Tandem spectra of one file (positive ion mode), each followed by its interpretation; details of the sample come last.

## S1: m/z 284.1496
strong at m/z 149.060 [C9H9O2+] 105.034 [C7H5O+] 177.055 117.091 [C6H13O2+].
medium at m/z 267.123 [C14H19O5+].
weak at m/z 89.060 [C4H9O2+].
Interpretation: The ion is C14H22NO5+. (p = 1.00). Elutes at 8.9 min.

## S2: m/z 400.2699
strong at m/z 139.112 [C9H15O+] 227.128 [C12H19O4+] 157.123 [C9H17O2+] 121.065 [C8H9O+] 365.233 [C21H33O5+] 183.138 [C11H19O2+] 165.091 [C10H13O2+].
medium at m/z 97.065 [C6H9O+] 121.101 [C9H13+] 209.117 [C12H17O3+] 99.044 [C5H7O2+] 111.117 [C8H15+] 97.101 [C7H13+] 89.060 133.086 93.070 [C7H9+].
weak at m/z 139.076 [C8H11O2+] 95.086 [C7H11+].
Interpretation: C21H38NO6+; most likely C21H34O6 as [M+NH4]+. No structure assigned. (p = 0.98). Elutes at 8.9 min.

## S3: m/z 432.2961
strong at m/z 326.233 [C18H32NO4+] 198.185 [C12H24NO+] 128.070 163.148 [C12H19+] 216.196 [C12H26NO2+] 111.044 [C6H7O2+] 155.071 [C8H11O3+] 181.159 [C12H21O+] 99.044 [C5H7O2+] 415.270 [C22H39O7+].
medium at m/z 173.081 [C8H13O4+] 370.258 [C20H36NO5+] 81.070 [C6H9+] 225.185 [C14H25O2+] 80.948 217.107 [C10H17O5+] 100.075 129.055 [C6H9O3+].
Interpretation: The ion is C22H42NO7+. (p = 0.95). Elutes at 8.9 min.

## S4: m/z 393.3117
strong at m/z 393.312 [C23H41N2O3+ precursor] 375.301 [C23H39N2O2+] 266.248 [C17H32NO+].
weak at m/z 231.211 [C17H27+] 249.222 [C17H29O+] 357.290 [C23H37N2O+] 81.070 [C6H9+] 95.086 [C7H11+] 149.133 [C11H17+].
Interpretation: The ion is C23H41N2O3+. (p = 0.97). Elutes at 9.0 min.

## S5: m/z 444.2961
strong at m/z 183.138 [C11H19O2+] 271.154 [C14H23O5+] 139.112 [C9H15O+] 409.261 [C23H37O6+] 121.065 [C8H9O+] 165.091 [C10H13O2+] 99.044 [C5H7O2+].
medium at m/z 89.060 [C4H9O2+] 97.065 [C6H9O+] 121.101 [C9H13+] 157.123 [C9H17O2+] 111.117 [C8H15+] 97.101 [C7H13+] 133.086 [C6H13O3+] 93.070 [C7H9+] 117.055 [C5H9O3+] 209.117 [C12H17O3+].
weak at m/z 427.269 [C23H39O7+].
Interpretation: C23H42NO7+; most likely C23H38O7 as [M+NH4]+. No structure assigned. (p = 0.99). Elutes at 9.0 min.

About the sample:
Mass spectrometer: Q Exactive
Run details: run type: blank
Title: Moorea2021 Diel PearlJam Recharge
